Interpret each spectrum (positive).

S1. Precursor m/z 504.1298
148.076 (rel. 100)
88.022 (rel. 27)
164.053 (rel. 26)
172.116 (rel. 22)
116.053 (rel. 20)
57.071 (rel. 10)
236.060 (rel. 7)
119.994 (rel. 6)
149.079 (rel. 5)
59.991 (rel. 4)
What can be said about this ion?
The ion is best explained as C21H23FN7O3S2+. Eluted at 1984 s.
Fragment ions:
57.071 C4H9+
59.991 CH2NS+
88.022 C3H6NS+
116.053 C5H10NS+
119.994 C3H6NS2+
172.116 C9H18NS+

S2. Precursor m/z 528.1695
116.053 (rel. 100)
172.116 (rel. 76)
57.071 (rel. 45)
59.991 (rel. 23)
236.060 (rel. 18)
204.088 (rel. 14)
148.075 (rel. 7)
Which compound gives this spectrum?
No annotation. Eluted at 1984 s.

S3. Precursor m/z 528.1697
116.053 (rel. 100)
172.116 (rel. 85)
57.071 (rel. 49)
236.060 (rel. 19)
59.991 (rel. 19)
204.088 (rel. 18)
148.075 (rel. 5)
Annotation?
Unknown. Eluted at 1986 s.

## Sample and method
Source given for the study: environmental samples
Run details: method: hydroxyl derivatization
Dataset: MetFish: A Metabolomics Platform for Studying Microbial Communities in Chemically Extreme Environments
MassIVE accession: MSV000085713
